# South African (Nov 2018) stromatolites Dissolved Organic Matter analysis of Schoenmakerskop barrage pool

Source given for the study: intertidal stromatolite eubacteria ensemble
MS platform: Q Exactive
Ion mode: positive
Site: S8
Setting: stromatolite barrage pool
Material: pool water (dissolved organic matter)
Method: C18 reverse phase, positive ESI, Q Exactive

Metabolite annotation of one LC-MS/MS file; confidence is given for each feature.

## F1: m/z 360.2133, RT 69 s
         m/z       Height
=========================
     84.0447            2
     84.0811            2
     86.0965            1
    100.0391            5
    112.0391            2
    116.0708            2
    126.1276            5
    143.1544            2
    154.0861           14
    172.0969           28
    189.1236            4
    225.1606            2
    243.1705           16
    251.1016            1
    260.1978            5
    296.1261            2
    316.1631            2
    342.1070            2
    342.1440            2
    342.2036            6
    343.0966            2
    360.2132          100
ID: Assigned ions: 243.1705 C12H23N2O3+, 172.0969 C8H14NO3+. The ion is C16H30N3O6+. Class: Carboxylic acids and derivatives.

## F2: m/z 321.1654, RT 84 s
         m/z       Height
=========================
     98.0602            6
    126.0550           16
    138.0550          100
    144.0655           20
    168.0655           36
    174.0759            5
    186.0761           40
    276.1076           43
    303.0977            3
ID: Fragment formulas: 276.1076 C11H18NO7+, 186.0761 C8H12NO4+, 138.0550 C7H8NO2+. The ion is C13H25N2O7+. Class: Organooxygen compounds.

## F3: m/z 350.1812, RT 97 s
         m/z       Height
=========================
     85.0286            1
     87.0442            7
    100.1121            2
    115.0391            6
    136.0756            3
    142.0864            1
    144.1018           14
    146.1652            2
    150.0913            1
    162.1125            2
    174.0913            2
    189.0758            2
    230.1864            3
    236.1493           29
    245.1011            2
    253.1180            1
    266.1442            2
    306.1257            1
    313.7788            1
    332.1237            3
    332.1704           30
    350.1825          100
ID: Best ion formula, uncertain: C15H28NO8+.

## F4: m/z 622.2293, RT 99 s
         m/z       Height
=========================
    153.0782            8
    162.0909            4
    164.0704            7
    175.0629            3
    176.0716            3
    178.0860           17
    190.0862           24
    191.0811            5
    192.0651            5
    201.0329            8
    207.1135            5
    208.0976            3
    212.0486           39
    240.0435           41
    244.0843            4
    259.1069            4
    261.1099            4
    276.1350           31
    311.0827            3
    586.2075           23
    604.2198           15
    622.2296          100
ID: Ion C30H36F3N3O6P+; neutral C30H35F3N3O6P, RDBE 14; structure open.

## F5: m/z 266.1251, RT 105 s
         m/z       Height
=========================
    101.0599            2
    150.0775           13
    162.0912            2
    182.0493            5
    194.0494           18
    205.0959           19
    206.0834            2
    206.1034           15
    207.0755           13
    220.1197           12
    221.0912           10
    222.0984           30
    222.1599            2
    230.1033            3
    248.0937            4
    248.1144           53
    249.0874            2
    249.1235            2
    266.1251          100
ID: C11H16N5O3+; most likely C11H15N5O3 as [M+H]+. No structure assigned.
Chance of each structure for C11H15N5O3 [M+H]+: CC(O)C(O)c1cnc2[nH]c(N(C)C)nc(=O)c2n1 (in silico): 0.16 | none of these: 0.84

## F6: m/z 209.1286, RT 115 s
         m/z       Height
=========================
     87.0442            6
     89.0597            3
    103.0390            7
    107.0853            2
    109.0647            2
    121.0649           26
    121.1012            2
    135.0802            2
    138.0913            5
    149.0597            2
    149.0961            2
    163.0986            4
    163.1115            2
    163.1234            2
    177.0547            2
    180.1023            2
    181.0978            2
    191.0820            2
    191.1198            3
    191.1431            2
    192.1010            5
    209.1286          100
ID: Fragment formulas: 192.1010 C11H14NO2+, 138.0913 C8H12NO+, 121.0649 C8H9O+, 87.0442 C4H7O2+. The ion is C11H17N2O2+.

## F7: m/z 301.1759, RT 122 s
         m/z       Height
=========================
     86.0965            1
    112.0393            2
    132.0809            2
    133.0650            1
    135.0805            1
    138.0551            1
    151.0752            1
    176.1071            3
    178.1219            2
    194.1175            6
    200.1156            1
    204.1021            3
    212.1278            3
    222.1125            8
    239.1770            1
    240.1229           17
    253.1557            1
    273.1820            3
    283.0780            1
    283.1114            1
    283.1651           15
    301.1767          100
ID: The ion is C14H25N2O5+.

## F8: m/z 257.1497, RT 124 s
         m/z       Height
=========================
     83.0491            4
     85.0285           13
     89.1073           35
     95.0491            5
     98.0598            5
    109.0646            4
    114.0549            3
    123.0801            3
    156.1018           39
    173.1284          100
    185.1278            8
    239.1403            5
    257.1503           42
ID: C12H21N2O4+; most likely C12H20N2O4 as [M+H]+. No structure assigned.
Chance of each structure for C12H20N2O4 [M+H]+: 3-oxo-N-[4-(3-oxobutanoylamino)butyl]butanamide, CC(=O)CC(=O)NCCCCNC(=O)CC(C)=O: 0.27 | none of these: 0.73

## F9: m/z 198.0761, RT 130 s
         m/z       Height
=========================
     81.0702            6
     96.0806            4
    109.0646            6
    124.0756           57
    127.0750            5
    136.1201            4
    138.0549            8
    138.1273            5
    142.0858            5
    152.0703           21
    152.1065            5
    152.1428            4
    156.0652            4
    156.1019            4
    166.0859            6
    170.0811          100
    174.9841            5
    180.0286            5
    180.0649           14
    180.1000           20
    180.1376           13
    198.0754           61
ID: Fragments: 180.0649 C9H10NO3+, 170.0811 C8H12NO3+, 152.0703 C8H10NO2+, 138.0549 C7H8NO2+, 124.0756 C7H10NO+, 81.0702 C6H9+. The ion is C9H12NO4+.

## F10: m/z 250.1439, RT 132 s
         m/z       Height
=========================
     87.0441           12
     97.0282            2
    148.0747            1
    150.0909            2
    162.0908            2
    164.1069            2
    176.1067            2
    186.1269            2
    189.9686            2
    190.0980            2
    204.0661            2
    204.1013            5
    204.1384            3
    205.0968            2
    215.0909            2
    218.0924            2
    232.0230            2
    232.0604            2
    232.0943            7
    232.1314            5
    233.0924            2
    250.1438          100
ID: Fragment formulas: 204.1384 C13H18NO+, 204.1013 C12H14NO2+, 186.1269 C13H16N+, 87.0441 C4H7O2+. The ion is C14H20NO3+.

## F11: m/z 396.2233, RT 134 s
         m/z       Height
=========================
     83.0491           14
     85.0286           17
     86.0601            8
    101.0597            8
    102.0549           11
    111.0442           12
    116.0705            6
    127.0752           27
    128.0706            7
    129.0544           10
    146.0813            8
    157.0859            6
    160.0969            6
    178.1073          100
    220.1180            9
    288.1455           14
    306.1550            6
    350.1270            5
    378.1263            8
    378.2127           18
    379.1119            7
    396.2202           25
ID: Assigned ions: 378.2127 C17H32NO8+, 178.1073 C7H16NO4+, 127.0752 C7H11O2+, 85.0286 C4H5O2+. The ion is best explained as C17H34NO9+.

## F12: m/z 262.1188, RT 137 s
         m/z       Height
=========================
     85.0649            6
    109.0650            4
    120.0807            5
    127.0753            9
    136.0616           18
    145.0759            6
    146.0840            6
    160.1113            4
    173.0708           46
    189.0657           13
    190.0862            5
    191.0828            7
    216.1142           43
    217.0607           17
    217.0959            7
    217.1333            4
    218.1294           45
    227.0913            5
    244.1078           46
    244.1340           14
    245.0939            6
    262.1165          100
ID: C13H16N3O3+; most likely C13H15N3O3 as [M+H]+. No structure assigned.

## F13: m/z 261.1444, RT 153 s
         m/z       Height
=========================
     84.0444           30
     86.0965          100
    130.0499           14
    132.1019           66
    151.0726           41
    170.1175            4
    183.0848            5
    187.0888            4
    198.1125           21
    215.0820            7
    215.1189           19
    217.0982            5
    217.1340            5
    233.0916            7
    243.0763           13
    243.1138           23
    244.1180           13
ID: Fragments: 244.1180 C11H18NO5+, 198.1125 C10H16NO3+, 132.1019 C6H14NO2+, 130.0499 C5H8NO3+, 86.0965 C5H12N+, 84.0444 C4H6NO+. C11H21N2O5+; most likely C11H20N2O5 as [M+H]+. No structure assigned. Class: Carboxylic acids and derivatives.
Chance of each structure for C11H20N2O5 [M+H]+: gamma-Glutamylleucine, CC(C)CC(NC(=O)CCC(N)C(=O)O)C(=O)O: 0.30 | gamma-Glu-Ile, CCC(C)C(NC(=O)CCC(N)C(=O)O)C(=O)O: 0.11 | none of these: 0.59

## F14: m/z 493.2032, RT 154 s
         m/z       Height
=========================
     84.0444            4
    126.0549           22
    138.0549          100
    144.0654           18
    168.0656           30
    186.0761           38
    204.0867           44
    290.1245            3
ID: C20H33N2O12+; most likely C20H32N2O12 as [M+H]+. No structure assigned. Class: Organooxygen compounds.

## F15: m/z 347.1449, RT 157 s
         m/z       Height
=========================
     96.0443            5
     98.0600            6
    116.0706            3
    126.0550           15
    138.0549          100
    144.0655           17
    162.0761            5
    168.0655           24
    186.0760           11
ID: Assigned ions: 168.0655 C8H10NO3+, 144.0655 C6H10NO3+, 138.0549 C7H8NO2+. The ion is C14H23N2O8+. Class: Organooxygen compounds.

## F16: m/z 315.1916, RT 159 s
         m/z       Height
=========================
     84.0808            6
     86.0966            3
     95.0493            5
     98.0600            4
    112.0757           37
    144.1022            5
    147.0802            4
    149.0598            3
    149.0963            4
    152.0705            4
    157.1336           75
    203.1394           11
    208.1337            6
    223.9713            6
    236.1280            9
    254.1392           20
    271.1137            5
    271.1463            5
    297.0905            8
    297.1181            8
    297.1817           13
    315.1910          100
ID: Fragments: 297.1817 C15H25N2O4+, 254.1392 C13H20NO4+, 157.1336 C8H17N2O+, 112.0757 C6H10NO+. Best ion formula, uncertain: C15H27N2O5+.

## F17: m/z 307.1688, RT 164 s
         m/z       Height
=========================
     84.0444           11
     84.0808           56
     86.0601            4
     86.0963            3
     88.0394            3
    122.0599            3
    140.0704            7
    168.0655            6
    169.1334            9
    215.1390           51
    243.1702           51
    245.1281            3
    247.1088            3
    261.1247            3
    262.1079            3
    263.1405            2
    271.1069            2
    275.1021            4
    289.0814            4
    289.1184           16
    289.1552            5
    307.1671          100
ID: Level 4: C13H26N2O4S | [M+H]+.

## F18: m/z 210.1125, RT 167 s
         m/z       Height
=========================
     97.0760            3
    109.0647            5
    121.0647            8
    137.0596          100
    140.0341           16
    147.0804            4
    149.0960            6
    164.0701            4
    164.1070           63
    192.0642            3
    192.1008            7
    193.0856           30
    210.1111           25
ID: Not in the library, but it fragments like 2-amino-3-(4-methoxyphenyl)propanoic acid (COc1ccc(CC(N)C(=O)O)cc1) offset by +14.0157 = +CH2. 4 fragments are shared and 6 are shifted. So [M+H]+ of C11H15NO3. Reads as one more CH2 (methylated form or homolog). The link is tentative.

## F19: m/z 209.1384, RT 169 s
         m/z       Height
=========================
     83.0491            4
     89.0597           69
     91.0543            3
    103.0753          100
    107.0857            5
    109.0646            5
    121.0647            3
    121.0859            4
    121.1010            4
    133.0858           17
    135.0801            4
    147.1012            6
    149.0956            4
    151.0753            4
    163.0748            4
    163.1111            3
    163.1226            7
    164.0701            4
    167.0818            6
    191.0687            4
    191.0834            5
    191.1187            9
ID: C9H21O5+; most likely C9H20O5 as [M+H]+. No structure assigned.
Chance of each structure for C9H20O5 [M+H]+: COCCOCCOCCOCCO: 0.44 | none of these: 0.56

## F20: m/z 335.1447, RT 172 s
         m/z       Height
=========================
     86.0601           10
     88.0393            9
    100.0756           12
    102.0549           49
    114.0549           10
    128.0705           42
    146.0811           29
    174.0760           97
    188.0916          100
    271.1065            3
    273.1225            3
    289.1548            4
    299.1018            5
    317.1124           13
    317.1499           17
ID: Fragment formulas: 188.0916 C8H14NO4+, 174.0760 C7H12NO4+, 146.0811 C6H12NO3+, 128.0705 C6H10NO2+, 102.0549 C4H8NO2+, 100.0756 C5H10NO+. C13H23N2O8+; most likely C13H22N2O8 as [M+H]+. No structure assigned. Class: Carboxylic acids and derivatives.
Chance of each structure for C13H22N2O8 [M+H]+: COC(=O)CN(CCN(CC(=O)OC)CC(=O)OC)CC(=O)O: 0.31 | none of these: 0.69

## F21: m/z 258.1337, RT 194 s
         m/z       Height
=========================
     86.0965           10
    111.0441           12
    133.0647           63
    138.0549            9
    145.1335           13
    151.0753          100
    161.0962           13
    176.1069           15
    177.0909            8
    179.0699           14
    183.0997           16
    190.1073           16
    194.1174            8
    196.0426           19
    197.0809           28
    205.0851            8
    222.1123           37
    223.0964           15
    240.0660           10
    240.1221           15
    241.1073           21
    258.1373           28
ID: Fragment formulas: 222.1123 C12H16NO3+, 197.0809 C10H13O4+, 151.0753 C9H11O2+, 133.0647 C9H9O+. The ion is C12H20NO5+.

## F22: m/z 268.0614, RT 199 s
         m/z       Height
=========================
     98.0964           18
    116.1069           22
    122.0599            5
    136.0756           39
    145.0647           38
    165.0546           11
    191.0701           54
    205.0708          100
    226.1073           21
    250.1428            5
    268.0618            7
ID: Formula only (level 4): C10H12F3NO2S, [M+H]+.

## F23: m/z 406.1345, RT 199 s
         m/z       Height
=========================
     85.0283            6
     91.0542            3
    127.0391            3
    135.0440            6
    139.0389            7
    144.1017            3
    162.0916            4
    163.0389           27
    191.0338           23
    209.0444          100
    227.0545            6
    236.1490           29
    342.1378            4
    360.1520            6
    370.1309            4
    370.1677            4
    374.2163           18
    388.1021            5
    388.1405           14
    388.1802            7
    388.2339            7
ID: The ion is C16H24NO11+.

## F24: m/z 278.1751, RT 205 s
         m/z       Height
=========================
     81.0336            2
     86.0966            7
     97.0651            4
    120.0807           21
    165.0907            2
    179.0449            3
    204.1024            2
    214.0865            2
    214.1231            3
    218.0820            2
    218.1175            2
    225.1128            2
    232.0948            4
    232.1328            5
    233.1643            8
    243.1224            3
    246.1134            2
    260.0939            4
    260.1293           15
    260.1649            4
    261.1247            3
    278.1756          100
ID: The ion is C16H24NO3+.

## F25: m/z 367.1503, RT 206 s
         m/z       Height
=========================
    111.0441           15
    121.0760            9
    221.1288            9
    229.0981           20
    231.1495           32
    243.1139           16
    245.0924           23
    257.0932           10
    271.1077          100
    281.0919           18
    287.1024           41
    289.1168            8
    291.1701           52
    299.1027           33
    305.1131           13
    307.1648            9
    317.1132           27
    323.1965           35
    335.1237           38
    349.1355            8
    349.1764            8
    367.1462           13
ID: C17H23N2O7+; most likely C17H22N2O7 as [M+H]+. No structure assigned.
